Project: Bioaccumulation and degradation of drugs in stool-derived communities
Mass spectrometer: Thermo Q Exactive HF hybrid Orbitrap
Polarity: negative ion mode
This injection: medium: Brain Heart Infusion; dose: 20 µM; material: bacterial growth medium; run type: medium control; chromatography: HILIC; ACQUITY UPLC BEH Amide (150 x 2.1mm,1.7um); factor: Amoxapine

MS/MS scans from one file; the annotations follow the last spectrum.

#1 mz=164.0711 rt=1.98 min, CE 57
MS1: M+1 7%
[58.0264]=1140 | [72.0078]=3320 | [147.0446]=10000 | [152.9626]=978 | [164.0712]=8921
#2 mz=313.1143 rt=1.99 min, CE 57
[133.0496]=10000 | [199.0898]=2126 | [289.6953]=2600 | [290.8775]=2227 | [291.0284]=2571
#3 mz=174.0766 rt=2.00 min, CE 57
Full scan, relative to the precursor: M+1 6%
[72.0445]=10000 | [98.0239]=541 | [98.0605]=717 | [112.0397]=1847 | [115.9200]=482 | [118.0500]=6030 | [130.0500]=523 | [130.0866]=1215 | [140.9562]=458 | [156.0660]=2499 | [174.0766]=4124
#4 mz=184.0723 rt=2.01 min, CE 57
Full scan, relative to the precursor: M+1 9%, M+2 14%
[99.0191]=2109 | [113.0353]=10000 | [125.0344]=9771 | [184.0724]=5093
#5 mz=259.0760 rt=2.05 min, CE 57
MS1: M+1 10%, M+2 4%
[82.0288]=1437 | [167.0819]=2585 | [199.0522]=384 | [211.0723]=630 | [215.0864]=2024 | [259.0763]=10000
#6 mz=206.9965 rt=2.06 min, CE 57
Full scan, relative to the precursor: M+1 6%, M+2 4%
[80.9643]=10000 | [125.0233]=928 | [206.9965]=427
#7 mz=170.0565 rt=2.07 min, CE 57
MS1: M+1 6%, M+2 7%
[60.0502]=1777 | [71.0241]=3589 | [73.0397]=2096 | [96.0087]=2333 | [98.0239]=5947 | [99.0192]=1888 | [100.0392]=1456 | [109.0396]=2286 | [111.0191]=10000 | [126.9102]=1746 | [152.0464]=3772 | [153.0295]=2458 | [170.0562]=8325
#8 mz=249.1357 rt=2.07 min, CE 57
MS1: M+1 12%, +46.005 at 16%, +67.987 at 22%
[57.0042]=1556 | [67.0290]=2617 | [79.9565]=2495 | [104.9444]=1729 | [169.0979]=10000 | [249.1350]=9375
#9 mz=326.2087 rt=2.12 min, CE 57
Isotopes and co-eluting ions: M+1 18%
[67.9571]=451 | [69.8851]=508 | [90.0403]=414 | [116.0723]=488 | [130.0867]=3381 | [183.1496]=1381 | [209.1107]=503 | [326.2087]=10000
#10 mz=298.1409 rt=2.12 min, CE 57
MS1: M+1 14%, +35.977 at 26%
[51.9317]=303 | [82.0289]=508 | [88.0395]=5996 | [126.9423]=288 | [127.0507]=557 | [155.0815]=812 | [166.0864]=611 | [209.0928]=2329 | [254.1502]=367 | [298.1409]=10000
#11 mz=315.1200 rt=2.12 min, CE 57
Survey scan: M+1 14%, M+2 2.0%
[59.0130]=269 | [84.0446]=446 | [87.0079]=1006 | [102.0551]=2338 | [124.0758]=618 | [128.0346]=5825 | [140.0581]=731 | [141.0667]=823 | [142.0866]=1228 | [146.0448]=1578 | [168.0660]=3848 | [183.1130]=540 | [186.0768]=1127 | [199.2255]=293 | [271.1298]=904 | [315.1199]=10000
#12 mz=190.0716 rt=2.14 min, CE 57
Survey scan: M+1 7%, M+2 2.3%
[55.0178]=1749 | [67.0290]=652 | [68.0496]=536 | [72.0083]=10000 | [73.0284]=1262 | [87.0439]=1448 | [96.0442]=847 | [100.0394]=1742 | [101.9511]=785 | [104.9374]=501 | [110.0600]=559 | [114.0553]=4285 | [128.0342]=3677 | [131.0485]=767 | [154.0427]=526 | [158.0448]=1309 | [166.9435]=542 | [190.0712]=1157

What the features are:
1 (164.0711): Likely formula C9H11NO2 ([M-H]-, ion C9H10NO2-). Estimated probability 0.95.
Ranked candidates for C9H11NO2 [M-H]-: Phenylalanine, NC(Cc1ccccc1)C(=O)O 0.16; not listed 0.84
Assigned peaks: 164.0712 = C9H10NO2- (precursor); 147.0446 = C9H7O2-; 72.0078 = C2H2NO2-
2 (313.1143): Unknown.
3 (174.0766): The ion is C7H12NO4-. Likely class: Carboxylic acids and derivatives. Estimated probability 1.00.
Assigned peaks: 174.0766 = C7H12NO4- (precursor); 156.0660 = C7H10NO3-; 130.0866 = C6H12NO2-; 130.0500 = C5H8NO3-; 118.0500 = C4H8NO3-; 112.0397 = C5H6NO2-; 98.0605 = C5H8NO-; 98.0239 = C4H4NO2-; 72.0445 = C3H6NO-
4 (184.0723): Likely formula C7H11N3O3 ([M-H]-, ion C7H10N3O3-). Likely class: Carboxylic acids and derivatives. Estimated probability 0.97.
Ranked candidates for C7H11N3O3 [M-H]-: 3-[(2S)-3,6-dioxopiperazin-2-yl]propanamide, NC(=O)CCC1NC(=O)CNC1=O (in silico) 0.15; 2-(5-methyl-3,6-dioxopiperazin-2-yl)acetamide, CC1NC(=O)C(CC(N)=O)NC1=O 0.03; not listed 0.82
Assigned peaks: 184.0724 = C7H10N3O3- (precursor); 125.0344 = C5H5N2O2-; 113.0353 = C4H5N2O2-; 99.0191 = C3H3N2O2-
5 (259.0760): The ion is C10H15N2O4S-. Likely class: Carboxylic acids and derivatives. Estimated probability 1.00.
Assigned peaks: 259.0763 = C10H15N2O4S- (precursor); 215.0864 = C9H15N2O2S-; 211.0723 = C9H11N2O4-; 199.0522 = C8H11N2O2S-; 167.0819 = C8H11N2O2-; 82.0288 = C4H4NO-
6 (206.9965): The ion is C6H7O6S-.
Assigned peaks: 206.9965 = C6H7O6S- (precursor); 125.0233 = C6H5O3-; 80.9643 = HO3S-
7 (170.0565): The ion is C6H8N3O3-. Likely class: Carboxylic acids and derivatives.
Assigned peaks: 170.0562 = C6H8N3O3- (precursor); 153.0295 = C6H5N2O3-; 152.0464 = C6H6N3O2-; 111.0191 = C4H3N2O2-; 109.0396 = C5H5N2O-; 100.0392 = C4H6NO2-; 99.0192 = C3H3N2O2-; 98.0239 = C4H4NO2-; 96.0087 = C4H2NO2-; 73.0397 = C2H5N2O-; 71.0241 = C2H3N2O-
8 (249.1357): Likely formula C12H18N4O2 ([M-H]-, ion C12H17N4O2-). Likely class: Carboxylic acids and derivatives. Estimated probability 0.95.
Ranked candidates for C12H18N4O2 [M-H]-: Cyclo(histidyl-leucyl), CC(C)CC1NC(=O)C(Cc2cnc[nH]2)NC1=O 0.46; 3-tert-butyl-6-(1H-imidazol-5-ylmethyl)piperazine-2,5-dione, CC(C)(C)C1NC(=O)C(Cc2cnc[nH]2)NC1=O 0.08; 3-butyl-6-(1H-imidazol-5-ylmethyl)piperazine-2,5-dione, CCCCC1NC(=O)C(Cc2cnc[nH]2)NC1=O 0.04; not listed 0.42
Assigned peaks: 249.1350 = C12H17N4O2- (precursor); 169.0979 = C8H13N2O2-; 67.0290 = C3H3N2-
9 (326.2087): Likely formula C16H29N3O4 ([M-H]-, ion C16H28N3O4-).
Ranked candidates for C16H29N3O4 [M-H]-: Diprotin B, CC(C)CC(NC(=O)C1CCCN1C(=O)C(N)C(C)C)C(=O)O 0.11; CCC(C)C(NC(=O)C1CCCN1C(=O)C(N)C(C)C)C(=O)O 0.04; not listed 0.85
Assigned peaks: 326.2087 = C16H28N3O4- (precursor); 183.1496 = C10H19N2O-; 130.0867 = C6H12NO2-; 116.0723 = C5H10NO2-
10 (298.1409): The ion is C13H20N3O5-. Estimated probability 1.00.
Assigned peaks: 298.1409 = C13H20N3O5- (precursor); 254.1502 = C12H20N3O3-; 209.0928 = C10H13N2O3-; 166.0864 = C9H12NO2-; 155.0815 = C7H11N2O2-; 127.0507 = C5H7N2O2-; 88.0395 = C3H6NO2-; 82.0289 = C4H4NO-
11 (315.1200): The ion is C13H19N2O7-. Likely class: Carboxylic acids and derivatives. Estimated probability 1.00.
Assigned peaks: 315.1199 = C13H19N2O7- (precursor); 271.1298 = C12H19N2O5-; 186.0768 = C8H12NO4-; 183.1130 = C9H15N2O2-; 168.0660 = C8H10NO3-; 146.0448 = C5H8NO4-; 142.0866 = C7H12NO2-; 141.0667 = C6H9N2O2-; 128.0346 = C5H6NO3-; 124.0758 = C7H10NO-; 102.0551 = C4H8NO2-; 87.0079 = C3H3O3-; 84.0446 = C4H6NO-; 59.0130 = C2H3O2-
12 (190.0716): Likely formula C7H13NO5 ([M-H]-, ion C7H12NO5-). Likely class: Carboxylic acids and derivatives. Estimated probability 0.98.
Ranked candidates for C7H13NO5 [M-H]-: COC(=O)C(C)NC(CO)C(=O)O (in silico) 0.07; COC(=O)C(CO)NC(C)C(=O)O (in silico) 0.03; not listed 0.90
Assigned peaks: 190.0712 = C7H12NO5- (precursor); 158.0448 = C6H8NO4-; 128.0342 = C5H6NO3-; 114.0553 = C5H8NO2-; 110.0600 = C6H8NO-; 100.0394 = C4H6NO2-; 96.0442 = C5H6NO-; 87.0439 = C4H7O2-; 73.0284 = C3H5O2-; 72.0083 = C2H2NO2-; 68.0496 = C4H6N-; 55.0178 = C3H3O-
